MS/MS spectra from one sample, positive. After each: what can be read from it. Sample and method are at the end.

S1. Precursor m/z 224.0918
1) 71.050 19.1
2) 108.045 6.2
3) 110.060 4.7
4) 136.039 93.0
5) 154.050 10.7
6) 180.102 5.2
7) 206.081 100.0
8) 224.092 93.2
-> Ion C11H14NO4+, likely [M+H]+ of C11H13NO4; structure open. Class: Benzene and substituted derivatives. Retention time: 2.8 min.
Peaks: 71.050 C4H7O+ | 108.045 C6H6NO+ | 110.060 C6H8NO+ | 136.039 C7H6NO2+ loss of C4H8O2 | 154.050 C7H8NO3+ loss of C4H6O | 180.102 C10H14NO2+ loss of CO2 | 206.081 C11H12NO3+ loss of H2O | 224.092 C11H14NO4+ (precursor)
Ranked candidates for C11H13NO4 [M+H]+: 5-(butanoylamino)-2-hydroxybenzoic acid, CCCC(=O)Nc1ccc(O)c(C(=O)O)c1: 0.47 | 2-hydroxy-5-(2-methylpropanoylamino)benzoic acid, CC(C)C(=O)Nc1ccc(O)c(C(=O)O)c1: 0.07 | other: 0.46

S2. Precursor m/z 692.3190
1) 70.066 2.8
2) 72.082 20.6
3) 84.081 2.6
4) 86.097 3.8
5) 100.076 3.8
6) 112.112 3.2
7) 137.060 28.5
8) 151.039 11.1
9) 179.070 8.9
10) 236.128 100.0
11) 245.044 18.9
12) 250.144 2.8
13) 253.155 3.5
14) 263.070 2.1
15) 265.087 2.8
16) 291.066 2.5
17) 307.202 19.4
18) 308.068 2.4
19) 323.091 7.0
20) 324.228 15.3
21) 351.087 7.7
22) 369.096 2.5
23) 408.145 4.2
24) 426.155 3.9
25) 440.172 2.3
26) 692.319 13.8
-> No annotation. Retention time: 3.0 min.

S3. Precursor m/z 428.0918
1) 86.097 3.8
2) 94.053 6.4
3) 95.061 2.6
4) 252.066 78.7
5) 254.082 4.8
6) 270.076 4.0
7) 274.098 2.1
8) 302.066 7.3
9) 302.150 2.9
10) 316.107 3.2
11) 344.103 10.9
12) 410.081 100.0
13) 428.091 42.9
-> No annotation. Retention time: 3.0 min.

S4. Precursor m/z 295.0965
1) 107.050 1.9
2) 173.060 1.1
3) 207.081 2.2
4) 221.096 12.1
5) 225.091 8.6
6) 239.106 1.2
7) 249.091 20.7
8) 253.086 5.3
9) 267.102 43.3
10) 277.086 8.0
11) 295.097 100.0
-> Composition C18H15O4+; not identified further. Retention time: 3.1 min.
Peaks: 107.050 C7H7O+ | 207.081 C15H11O+ loss of C3H4O3 | 221.096 C16H13O+ loss of C2H2O3 | 225.091 C15H13O2+ loss of C3H2O2 | 249.091 C17H13O2+ loss of CH2O2 | 253.086 C16H13O3+ loss of C2H2O | 267.102 C17H15O3+ loss of CO | 277.086 C18H13O3+ loss of H2O | 295.097 C18H15O4+ (precursor)

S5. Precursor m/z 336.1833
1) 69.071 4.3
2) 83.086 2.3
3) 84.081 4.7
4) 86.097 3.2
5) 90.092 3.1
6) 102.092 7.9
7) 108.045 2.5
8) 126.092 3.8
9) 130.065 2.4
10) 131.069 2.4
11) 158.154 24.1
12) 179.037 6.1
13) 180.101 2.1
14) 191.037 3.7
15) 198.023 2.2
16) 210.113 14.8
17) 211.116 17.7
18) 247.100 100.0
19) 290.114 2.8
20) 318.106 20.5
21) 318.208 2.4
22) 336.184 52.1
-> Formula C18H26ClN3O, ion [M+H]+. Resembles Hydroxychloroquine (CCN(CCO)CCCC(C)Nc1ccnc2cc(Cl)ccc12) but not peak for peak; possibly an isomer. Class: Organoheterocyclic compounds / Quinolines and derivatives. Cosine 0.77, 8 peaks. Retention time: 3.1 min.
Peaks: 69.071 C5H9+ | 84.081 C5H10N+ | 90.092 C4H12NO+ | 102.092 C5H12NO+ | 158.154 C9H20NO+ | 179.037 C9H8ClN2+ | 191.037 C10H8ClN2+ | 247.100 C14H16ClN2+ loss of C4H11NO | 336.184 C18H27ClN3O+ (precursor)

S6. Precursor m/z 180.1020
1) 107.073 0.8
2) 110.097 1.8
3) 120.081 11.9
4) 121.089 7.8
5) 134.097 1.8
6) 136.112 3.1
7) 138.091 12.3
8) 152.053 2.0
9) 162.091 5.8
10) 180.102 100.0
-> Composition C10H14NO2+; not identified further. Possibly formed in the source. Retention time: 3.2 min.
Peaks: 110.097 C7H12N+ loss of C3H2O2 | 120.081 C8H10N+ loss of C2H4O2 | 121.089 C8H11N+• | 134.097 C9H12N+ loss of CH2O2 | 136.112 C9H14N+ loss of CO2 | 138.091 C8H12NO+ loss of C2H2O | 162.091 C10H12NO+ loss of H2O | 180.102 C10H14NO2+ (precursor)

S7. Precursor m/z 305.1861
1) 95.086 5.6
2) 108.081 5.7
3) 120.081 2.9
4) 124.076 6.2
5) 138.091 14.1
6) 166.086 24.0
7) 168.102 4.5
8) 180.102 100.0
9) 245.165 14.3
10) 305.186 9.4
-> Composition C17H25N2O3+; not identified further. Retention time: 3.2 min.
Peaks: 95.086 C7H11+ | 108.081 C7H10N+ | 124.076 C7H10NO+ | 138.091 C8H12NO+ | 166.086 C9H12NO2+ | 168.102 C9H14NO2+ | 180.102 C10H14NO2+ | 245.165 C15H21N2O+ loss of C2H4O2 | 305.186 C17H25N2O3+ (precursor)

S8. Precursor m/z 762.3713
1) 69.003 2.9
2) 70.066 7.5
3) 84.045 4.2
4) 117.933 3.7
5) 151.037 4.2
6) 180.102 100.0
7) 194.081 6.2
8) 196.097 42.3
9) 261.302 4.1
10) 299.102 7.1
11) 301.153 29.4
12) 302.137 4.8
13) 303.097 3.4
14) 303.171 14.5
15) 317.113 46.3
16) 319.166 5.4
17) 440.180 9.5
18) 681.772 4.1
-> Not annotated. Retention time: 3.2 min.

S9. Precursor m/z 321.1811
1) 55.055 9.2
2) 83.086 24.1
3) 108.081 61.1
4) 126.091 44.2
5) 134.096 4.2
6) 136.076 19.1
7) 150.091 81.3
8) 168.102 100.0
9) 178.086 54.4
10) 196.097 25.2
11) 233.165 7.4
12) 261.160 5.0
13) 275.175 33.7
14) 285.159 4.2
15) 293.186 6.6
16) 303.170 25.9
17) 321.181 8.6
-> Composition C17H25N2O4+; not identified further. Retention time: 3.2 min.
Peaks: 55.055 C4H7+ | 83.086 C6H11+ | 108.081 C7H10N+ | 126.091 C7H12NO+ | 134.096 C9H12N+ | 136.076 C8H10NO+ | 150.091 C9H12NO+ | 168.102 C9H14NO2+ | 178.086 C10H12NO2+ | 196.097 C10H14NO3+ | 233.165 C14H21N2O+ loss of C3H4O3 | 261.160 C15H21N2O2+ loss of C2H4O2 | 275.175 C16H23N2O2+ loss of CH2O2 | 285.159 C17H21N2O2+ loss of 2 H2O | 293.186 C16H25N2O3+ loss of CO | 303.170 C17H23N2O3+ loss of H2O | 321.181 C17H25N2O4+ (precursor)

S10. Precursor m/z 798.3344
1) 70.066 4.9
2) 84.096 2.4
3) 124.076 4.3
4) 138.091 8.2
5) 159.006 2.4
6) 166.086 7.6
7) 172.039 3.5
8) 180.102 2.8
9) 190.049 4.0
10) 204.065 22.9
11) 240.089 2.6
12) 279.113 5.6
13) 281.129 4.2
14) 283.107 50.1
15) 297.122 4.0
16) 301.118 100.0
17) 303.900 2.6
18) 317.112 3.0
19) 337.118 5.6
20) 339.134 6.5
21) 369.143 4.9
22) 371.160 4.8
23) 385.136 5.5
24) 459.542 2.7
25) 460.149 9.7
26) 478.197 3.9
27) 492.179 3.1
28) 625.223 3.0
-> No confident match or formula. Retention time: 3.3 min.

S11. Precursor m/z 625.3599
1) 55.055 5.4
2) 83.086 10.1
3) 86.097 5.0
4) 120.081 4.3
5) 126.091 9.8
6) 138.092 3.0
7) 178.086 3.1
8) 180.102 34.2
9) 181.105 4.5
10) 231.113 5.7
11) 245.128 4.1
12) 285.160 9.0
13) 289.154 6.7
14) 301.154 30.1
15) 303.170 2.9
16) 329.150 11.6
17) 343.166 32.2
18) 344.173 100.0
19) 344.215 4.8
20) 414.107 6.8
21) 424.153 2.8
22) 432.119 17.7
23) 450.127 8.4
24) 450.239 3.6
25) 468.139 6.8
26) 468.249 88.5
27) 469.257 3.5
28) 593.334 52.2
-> Ion C34H49N4O7+, likely [M+H]+ of C34H48N4O7; structure open. Class: Tetrapyrroles and derivatives. Retention time: 3.4 min.
Peaks: 55.055 C4H7+ | 83.086 C6H11+ | 86.097 C5H12N+ | 120.081 C8H10N+ | 126.091 C7H12NO+ | 180.102 C10H14NO2+ | 231.113 C13H15N2O2+ | 285.160 C17H21N2O2+ | 289.154 C16H21N2O3+ | 301.154 C17H21N2O3+ | 329.150 C18H21N2O4+ | 343.166 C19H23N2O4+ | 344.173 C19H24N2O4+• | 468.249 C26H34N3O5+ | 593.334 C33H45N4O6+ loss of CH4O

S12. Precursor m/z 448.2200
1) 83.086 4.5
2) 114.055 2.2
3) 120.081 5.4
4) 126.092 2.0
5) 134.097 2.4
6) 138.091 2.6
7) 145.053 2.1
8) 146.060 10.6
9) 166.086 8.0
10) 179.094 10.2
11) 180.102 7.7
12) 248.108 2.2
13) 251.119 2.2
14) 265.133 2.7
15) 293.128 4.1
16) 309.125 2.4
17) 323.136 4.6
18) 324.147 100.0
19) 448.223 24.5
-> No confident match or formula. Retention time: 3.4 min.

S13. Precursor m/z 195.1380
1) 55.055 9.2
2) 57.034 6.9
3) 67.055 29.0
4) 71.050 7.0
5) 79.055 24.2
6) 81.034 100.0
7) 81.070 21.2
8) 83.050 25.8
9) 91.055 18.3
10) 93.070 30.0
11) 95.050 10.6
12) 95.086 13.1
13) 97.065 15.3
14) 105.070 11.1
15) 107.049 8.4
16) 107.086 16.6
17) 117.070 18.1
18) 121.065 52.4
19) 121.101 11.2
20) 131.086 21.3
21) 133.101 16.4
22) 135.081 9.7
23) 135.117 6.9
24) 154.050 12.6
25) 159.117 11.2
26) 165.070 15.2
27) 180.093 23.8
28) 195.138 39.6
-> Composition C12H19O2+; not identified further. Retention time: 3.5 min.
Peaks: 55.055 C4H7+ | 57.034 C3H5O+ | 67.055 C5H7+ | 71.050 C4H7O+ | 79.055 C6H7+ | 81.034 C5H5O+ | 81.070 C6H9+ | 83.050 C5H7O+ | 91.055 C7H7+ | 93.070 C7H9+ | 95.050 C6H7O+ | 95.086 C7H11+ | 97.065 C6H9O+ loss of C6H10O | 105.070 C8H9+ loss of C4H10O2 | 107.049 C7H7O+ loss of C5H12O | 107.086 C8H11+ loss of C4H8O2 | 117.070 C9H9+ loss of C3H10O2 | 121.065 C8H9O+ loss of C4H10O | 121.101 C9H13+ loss of C3H6O2 | 131.086 C10H11+ loss of C2H8O2 | 133.101 C10H13+ loss of C2H6O2 | 135.081 C9H11O+ loss of C3H8O | 135.117 C10H15+ loss of C2H4O2 | 159.117 C12H15+ loss of 2 H2O | 195.138 C12H19O2+ (precursor)

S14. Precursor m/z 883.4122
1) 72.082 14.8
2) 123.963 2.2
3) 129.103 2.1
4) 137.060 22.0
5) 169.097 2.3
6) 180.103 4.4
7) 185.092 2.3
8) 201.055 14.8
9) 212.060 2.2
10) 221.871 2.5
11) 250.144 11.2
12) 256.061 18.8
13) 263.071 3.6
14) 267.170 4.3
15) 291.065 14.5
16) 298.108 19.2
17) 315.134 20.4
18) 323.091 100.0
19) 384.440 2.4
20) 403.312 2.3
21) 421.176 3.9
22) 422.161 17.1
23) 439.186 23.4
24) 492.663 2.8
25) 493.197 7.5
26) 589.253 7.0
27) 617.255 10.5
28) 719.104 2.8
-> Not annotated. Retention time: 3.5 min.

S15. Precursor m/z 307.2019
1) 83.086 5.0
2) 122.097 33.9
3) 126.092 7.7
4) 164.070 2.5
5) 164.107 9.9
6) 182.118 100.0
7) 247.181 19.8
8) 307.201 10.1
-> Best ion formula, uncertain: C17H27N2O3+. Retention time: 3.6 min.
Peaks: 83.086 C6H11+ | 122.097 C8H12N+ | 126.092 C7H12NO+ | 164.107 C10H14NO+ | 182.118 C10H16NO2+ | 247.181 C15H23N2O+ loss of C2H4O2 | 307.201 C17H27N2O3+ (precursor)

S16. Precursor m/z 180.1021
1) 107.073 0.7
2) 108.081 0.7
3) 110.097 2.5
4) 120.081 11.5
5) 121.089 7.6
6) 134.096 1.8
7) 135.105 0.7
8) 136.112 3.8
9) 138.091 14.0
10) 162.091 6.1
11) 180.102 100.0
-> Composition C10H14NO2+; not identified further. Retention time: 3.7 min.
Peaks: 108.081 C7H10N+ loss of C3H4O2 | 110.097 C7H12N+ loss of C3H2O2 | 120.081 C8H10N+ loss of C2H4O2 | 121.089 C8H11N+• | 134.096 C9H12N+ loss of CH2O2 | 136.112 C9H14N+ loss of CO2 | 138.091 C8H12NO+ loss of C2H2O | 162.091 C10H12NO+ loss of H2O | 180.102 C10H14NO2+ (precursor)

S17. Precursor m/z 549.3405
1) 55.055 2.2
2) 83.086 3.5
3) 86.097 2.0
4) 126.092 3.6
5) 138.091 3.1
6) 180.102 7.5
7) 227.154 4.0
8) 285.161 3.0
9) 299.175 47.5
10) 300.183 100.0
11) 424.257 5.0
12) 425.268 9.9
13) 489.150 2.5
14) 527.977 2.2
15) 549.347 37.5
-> Unknown. Retention time: 3.7 min.

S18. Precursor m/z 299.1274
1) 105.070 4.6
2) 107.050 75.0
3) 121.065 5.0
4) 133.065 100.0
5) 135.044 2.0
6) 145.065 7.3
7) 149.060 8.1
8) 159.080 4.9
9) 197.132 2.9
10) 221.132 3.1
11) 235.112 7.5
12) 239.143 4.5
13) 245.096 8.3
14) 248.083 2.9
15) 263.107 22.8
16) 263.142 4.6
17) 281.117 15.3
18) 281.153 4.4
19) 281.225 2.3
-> Putatively Enterolactone (C18H18O4, [M+H]+): O=C1OCC(Cc2cccc(O)c2)C1Cc1cccc(O)c1. Belongs to Lignans, neolignans and related compounds / Furanoid lignans. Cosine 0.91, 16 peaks. Retention time: 3.7 min.
Peaks: 105.070 C8H9+ | 107.050 C7H7O+ from *Cc1cccc(O)c1 | 121.065 C8H9O+ | 133.065 C9H9O+ | 135.044 C8H7O2+ | 145.065 C10H9O+ | 149.060 C9H9O2+ | 159.080 C11H11O+ | 235.112 C17H15O+ loss of CH2O2 + H2O | 245.096 C18H13O+ loss of 3 H2O | 263.107 C18H15O2+ loss of 2 H2O | 281.117 C18H17O3+ loss of H2O

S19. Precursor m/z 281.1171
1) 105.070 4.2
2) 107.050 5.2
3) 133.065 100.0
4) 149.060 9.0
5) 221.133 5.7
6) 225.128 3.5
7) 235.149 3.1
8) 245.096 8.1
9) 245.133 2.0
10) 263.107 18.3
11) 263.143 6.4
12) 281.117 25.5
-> Composition C18H17O3+; not identified further. Class: Furanoid lignans. May be an in-source fragment of S18. Retention time: 3.8 min.
Peaks: 105.070 C8H9+ | 107.050 C7H7O+ | 133.065 C9H9O+ | 149.060 C9H9O2+ | 245.096 C18H13O+ loss of 2 H2O | 263.107 C18H15O2+ loss of H2O | 281.117 C18H17O3+ (precursor)

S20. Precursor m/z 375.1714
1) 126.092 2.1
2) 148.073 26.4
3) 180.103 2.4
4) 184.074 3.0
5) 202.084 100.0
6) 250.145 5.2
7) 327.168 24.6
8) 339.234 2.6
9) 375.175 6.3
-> Not annotated. Retention time: 3.8 min.

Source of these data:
Organism or sample type: Homo sapiens
Mass spectrometer: Q Exactive
Study design: Pilot study of an anti-inflammatory diet in patients with active rheumatoid arthritis. Plasma and fecal samples were collected from each patient at three time points (T1, T2, T3) during the diet. Food items and blanks were also run.
Clinical group: rheumatoid arthritis
Material: feces
Method: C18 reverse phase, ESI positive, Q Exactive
Treatment: anti-inflammatory diet
Extract: methanol-water (1:1)
Time: visit T3
Project: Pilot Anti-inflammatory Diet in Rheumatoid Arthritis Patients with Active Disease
Tags: rheumatoid arthritis, diet
